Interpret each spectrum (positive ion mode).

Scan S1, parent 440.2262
70.066 (159, C4H8N+), 110.072 (39, C5H8N3+), 112.087 (57, C5H10N3+), 113.072 (28, C5H9N2O+), 115.087 (48, C5H11N2O+), 116.071 (52, C5H10NO2+), 127.087 (75, C6H11N2O+), 129.103 (56, C6H13N2O+), 136.076 (97, C8H10NO+), 140.083 (66, C6H10N3O+), 141.067 (31, C6H9N2O2+), 155.083 (68, C7H11N2O2+), 158.093 (119, C6H12N3O2+), 169.062 (33, C7H9N2O3+), 175.121 (122, C6H15N4O2+), 212.140 (64, C10H18N3O2+), 213.126 (50), 215.140 (33, C10H19N2O3+), 237.136 (41), 251.150 (37, C11H23O6+), 255.147 (435, C11H19N4O3+), 256.150 (71), 266.117 (45), 272.172 (26), 312.169 (60, C13H22N5O4+), 398.205 (32, C17H28N5O6+ (loss of CH2N2)), 423.199 (43), 440.227 (999, C18H30N7O6+ precursor)
Assignment: Likely formula C18H29N7O6 ([M+H]+, ion C18H30N7O6+). Class: Polypeptides. (p = 0.95). RT 24 s.
Structure candidates for C18H29N7O6 [M+H]+, most likely first: N=C(N)NCCCC(NC(=O)C1CCCN1C(=O)CNC(=O)C1CCC(=O)N1)C(=O)O (in silico), p=0.11; something else, p=0.89

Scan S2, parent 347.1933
70.066 (181, C4H8N+), 84.082 (137, C5H10N+), 86.097 (999, C5H12N+), 87.056 (134, C3H7N2O+), 102.056 (145, C4H8NO2+), 112.087 (134, C5H10N3+), 120.081 (419, C8H10N+), 127.087 (171, C6H11N2O+), 129.103 (282, C6H13N2O+), 130.051 (519, C5H8NO3+), 136.040 (221, C7H6NO2+), 141.104 (182, C7H13N2O+), 148.061 (145, C5H10NO4+), 154.051 (296, C7H8NO3+), 155.082 (169, C7H11N2O2+), 157.062 (184, C6H9N2O3+), 171.078 (149, C7H11N2O3+), 173.129 (236, C8H17N2O2+), 175.072 (264, C6H11N2O4+), 183.114 (329, C9H15N2O2+), 199.073 (151, C8H11N2O4+), 200.057 (381, C8H10NO5+), 216.099 (377, C8H14N3O4+), 217.083 (784, C8H13N2O5+), 232.142 (137), 234.109 (211, C8H16N3O5+), 267.135 (151, C13H19N2O4+ (loss of CH8N2O2)), 345.225 (176)
Assignment: Likely formula C14H26N4O6 ([M+H]+, ion C14H27N4O6+). Class: Polypeptides. (p = 0.92). RT 26 s.

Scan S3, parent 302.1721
70.066 (48, C4H8N+), 84.045 (54, C4H6NO+), 86.061 (231, C4H8NO+), 86.098 (642, C5H12N+), 87.101 (35), 110.072 (139, C5H8N3+), 129.103 (39), 132.066 (999, C5H10NO3+), 133.070 (53), 143.119 (652, C7H15N2O+), 144.121 (47), 227.115 (60)
Assignment: Likely formula C13H23N3O5 ([M+H]+, ion C13H24N3O5+). (p = 0.97). RT 43 s.
Structure candidates for C13H23N3O5 [M+H]+, most likely first: CC(C)CC(NC(=O)CN)C(=O)N1CC(O)CC1C(=O)O, p=0.27; CCC(C)C(NC(=O)CN)C(=O)N1CC(O)CC1C(=O)O (in silico), p=0.06; something else, p=0.67

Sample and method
Organism: Bacteroides thetaiotaomicron
MS platform: impact HD
Treatment: no compound mix (control)
Strain: VPI-5482
Extract: methanol-water (1:1)
Time: 48 h
Medium: diluted BHI
Material: bacterial culture
Setting: anaerobic
Title: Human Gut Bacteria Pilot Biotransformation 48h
